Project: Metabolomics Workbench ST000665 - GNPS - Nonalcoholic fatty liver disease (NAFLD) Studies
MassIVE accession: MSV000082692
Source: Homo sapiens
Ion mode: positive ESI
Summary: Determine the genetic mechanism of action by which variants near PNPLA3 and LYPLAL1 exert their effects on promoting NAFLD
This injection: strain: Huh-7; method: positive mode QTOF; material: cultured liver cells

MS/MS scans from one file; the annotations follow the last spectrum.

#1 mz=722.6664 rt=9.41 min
++++ over 70%	687.627 [C45H83O4+ (loss of H2O + NH3)]
+++ 30 to 70%	722.664 [precursor]; 423.382 [C27H51O3+]
++ 10 to 30%	339.289 [C21H39O3+]; 451.414 [C29H55O3+]; 311.258 [C19H35O3+]
+ up to 10%	705.637 [C45H85O5+ (loss of NH3)]; 425.399
#2 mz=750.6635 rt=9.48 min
++++ over 70%	750.660 [precursor]
++ 10 to 30%	479.410 [C30H55O4+]; 522.524 [C34H68NO2+]; 507.438; 451.381 [C28H51O4+]
+ up to 10%	521.454; 732.717; 575.505 [C37H67O4+]; 540.538 [C34H70NO3+]; 715.652 [C46H85NO4+•]
#3 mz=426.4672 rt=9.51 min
++++ over 70%	426.467 [precursor]
++ 10 to 30%	338.378 [C23H48N+ (loss of C5H12O)]; 356.389 [C23H50NO+ (loss of C5H10)]
+ up to 10%	339.386; 340.396 [C23H50N+ (loss of C5H10O)]; 382.439 [C26H56N+ (loss of C2H4O)]; 324.366; 58.068
#4 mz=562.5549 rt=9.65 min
++++ over 70%	562.553 [precursor]
++ 10 to 30%	502.535 [C35H68N+ (loss of C2H4O2)]; 294.280 [C19H36NO+]
+ up to 10%	480.546; 264.269 [C18H34N+]; 368.427 [C25H54N+]; 532.549 [C36H70NO+ (loss of CH2O)]; 504.550 [C35H70N+ (loss of C2H2O2)]; 532.529; 217.019
#5 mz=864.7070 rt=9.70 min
++++ over 70%	864.708 [precursor]
+++ 30 to 70%	519.439 [C33H59O4+]
++ 10 to 30%	595.472 [C39H63O4+]
+ up to 10%	591.497 [C37H67O5+]; 577.516; 847.684 [C55H91O6+ (loss of NH3)]; 619.470 [C41H63O4+]; 621.488 [C41H65O4+]; 551.503 [C35H67O4+]; 593.455 [C39H61O4+]
#6 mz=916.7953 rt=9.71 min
++++ over 70%	617.512 [C39H69O5+]; 899.758; 571.470 [C37H63O4+]
+++ 30 to 70%	577.514; 881.758 [C57H101O6+ (loss of H2O + NH3)]; 603.534 [C39H71O4+]
++ 10 to 30%	643.527; 591.494; 629.544; 593.513 [C37H69O5+]
#7 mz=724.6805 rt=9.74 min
++++ over 70%	689.643 [C45H85O4+ (loss of H2O + NH3)]
+++ 30 to 70%	724.680 [precursor]; 425.400 [C27H53O3+]
++ 10 to 30%	339.289 [C21H39O3+]; 453.429 [C29H57O3+]; 311.259 [C19H35O3+]
+ up to 10%	707.658 [C45H87O5+ (loss of NH3)]
#8 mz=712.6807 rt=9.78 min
++++ over 70%	677.640
+++ 30 to 70%	712.673; 439.414 [C28H55O3+]
++ 10 to 30%	313.274 [C19H37O3+]
+ up to 10%	578.655; 425.397 [C27H53O3+]; 327.291 [C20H39O3+]; 369.353 [C27H45+]; 299.257 [C18H35O3+]; 453.427
#9 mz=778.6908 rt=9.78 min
++++ over 70%	778.690 [precursor]
+++ 30 to 70%	507.441 [C32H59O4+]
++ 10 to 30%	522.524 [C34H68NO2+]; 521.456 [C33H61O4+]; 535.471 [C34H63O4+]; 533.454; 549.484
+ up to 10%	493.425 [C31H57O4+]; 479.407; 547.471 [C35H63O4+]
#10 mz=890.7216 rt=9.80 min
++++ over 70%	890.727 [precursor]
++ 10 to 30%	545.456 [C35H61O4+]; 621.486 [C41H65O4+]; 577.517 [C37H69O4+]; 591.495
+ up to 10%	619.469; 617.510; 873.747; 623.499; 873.698 [C57H93O6+ (loss of NH3)]
#11 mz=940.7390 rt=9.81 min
++++ over 70%	746.634 [C46H84NO6+]
+++ 30 to 70%	923.766; 595.476
++ 10 to 30%	603.535 [C39H71O4+]; 641.516 [C41H69O5+]; 551.504 [C35H67O4+]; 667.521 [C42H69NO5+•]; 639.493; 579.530; 217.019
#12 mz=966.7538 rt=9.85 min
++++ over 70%	966.753 [precursor]
++ 10 to 30%	621.485 [C41H65O4+]; 772.648 [C48H86NO6+]
+ up to 10%	695.498; 949.738; 771.644 [C56H83O+]; 311.248; 619.474 [C41H63O4+]; 217.019; 667.523
#13 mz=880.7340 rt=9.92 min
++++ over 70%	880.733 [precursor]
+++ 30 to 70%	535.471 [C34H63O4+]
++ 10 to 30%	863.704
+ up to 10%	609.486 [C40H65O4+]; 621.487 [C41H65O4+]; 798.662 [C50H88NO6+ (loss of C6H10)]; 595.468; 311.235; 197.080 [C10H13O4+]; 579.510
#14 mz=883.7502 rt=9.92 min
++++ over 70%	883.746 [precursor]
++ 10 to 30%	798.662 [C50H88NO6+ (loss of C5H11N)]
+ up to 10%	59.063; 537.479 [C36H61N2O+]; 823.676; 536.473 [C36H60N2O+•]; 866.712; 538.484; 535.460 [C33H61NO4+•]; 611.493
#15 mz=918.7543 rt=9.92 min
++++ over 70%	918.749 [precursor]
+++ 30 to 70%	573.486 [C37H65O4+]
++ 10 to 30%	621.486 [C41H65O4+]; 647.502 [C43H67O4+]; 901.727 [C59H97O6+ (loss of NH3)]
+ up to 10%	311.249; 619.528 [C39H71O5+]; 649.517 [C43H69O4+]; 597.488 [C39H65O4+]; 603.532 [C39H71O4+]
#16 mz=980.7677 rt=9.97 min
++++ over 70%	980.771 [precursor]
++ 10 to 30%	786.599; 786.658; 635.502 [C42H67O4+]
+ up to 10%	898.702 [C59H94O6+•]; 963.738; 695.506 [C47H67O4+]; 184.073 [C9H12O4+•]; 945.797; 785.668 [C50H89O6+]
#17 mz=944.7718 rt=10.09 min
++++ over 70%	944.764 [precursor]
++ 10 to 30%	599.501; 623.500; 621.484
+ up to 10%	927.737; 671.499; 311.252; 673.513; 313.273 [C19H37O3+]; 597.484
#18 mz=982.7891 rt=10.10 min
++++ over 70%	982.778 [precursor]
++ 10 to 30%	637.516; 900.704 [C62H92O4+•]
+ up to 10%	635.502 [C42H67O4+]; 788.615; 673.521 [C45H69O4+]; 695.494; 965.770; 800.696 [C54H90NO3+]; 965.736
#19 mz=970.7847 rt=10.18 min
++++ over 70%	970.781 [precursor]
++ 10 to 30%	625.518 [C41H69O4+]; 623.502 [C41H67O4+]
+ up to 10%	953.756 [C63H101O6+ (loss of NH3)]; 649.517 [C43H69O4+]; 697.517 [C47H69O4+]; 313.267; 621.486 [C41H65O4+]; 671.506 [C45H67O4+]; 311.237 [C22H31O+]
#20 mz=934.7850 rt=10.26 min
++++ over 70%	934.780 [precursor]
+++ 30 to 70%	589.518 [C38H69O4+]
++ 10 to 30%	649.518 [C43H69O4+]; 917.756 [C60H101O6+ (loss of NH3)]; 635.503 [C42H67O4+]
+ up to 10%	852.710 [C54H94NO6+ (loss of C6H10)]; 311.237 [C22H31O+]; 587.502 [C38H67O4+]; 613.515; 339.288 [C21H39O3+]

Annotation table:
1 (722.6664): Level 3: DG 42:2 | C45H84O5 | [M+NH4]+.
2 (750.6635): Composition C46H88NO6+; not identified further.
3 (426.4672): Composition C28H60NO+; not identified further. Likely class: Organonitrogen compounds. Confidence 0.98.
4 (562.5549): Lipid: Cer 18:1;O2/19:0 (C37H73NO3, [M+H-H2O]+).
5 (864.7070): [M+NH4]+ of TG 52:8, C55H90O6 (rule-based lipid annotation).
6 (916.7953): C57H106NO7+; most likely C57H102O7 as [M+NH4]+. No structure assigned. Likely class: Glycerolipids. Confidence 0.95.
7 (724.6805): DG 42:1, C45H86O5, [M+NH4]+; diacylglycerol by its class-specific fragments.
8 (712.6807): Head-group and chain ions give diacylglycerol: DG 16:0_25:0, C44H86O5, [M+NH4]+. Branching and the place of the chain on the backbone are not determined.
9 (778.6908): Composition C48H92NO6+; not identified further.
10 (890.7216): [M+NH4]+ of TG 54:9, C57H92O6 (rule-based lipid annotation).
11 (940.7390): Composition C61H98NO6+; not identified further. Likely class: Glycerolipids. Confidence 0.98.
12 (966.7538): Composition C63H100NO6+; not identified further. Likely class: Glycerolipids.
13 (880.7340): The ion is best explained as C56H98NO6+.
14 (883.7502): Composition C55H99N2O6+; not identified further. Another ion of the same compound would help confirm this.
15 (918.7543): [M+NH4]+ of TG 56:9, C59H96O6 (rule-based lipid annotation).
16 (980.7677): Precursor ion composition C64H102NO6+; no structure assigned.
17 (944.7718): Formula only (level 4): ion C61H102NO6+; adduct uncertain.
18 (982.7891): [M+NH4]+ of TG 61:12, C64H100O6 (rule-based lipid annotation). Only the total of carbons and double bonds is known.
19 (970.7847): triacylglycerol; TG 60:11; C63H100O6; [M+NH4]+. Only the total of carbons and double bonds is known.
20 (934.7850): triacylglycerol; TG 57:8; C60H100O6; [M+NH4]+.
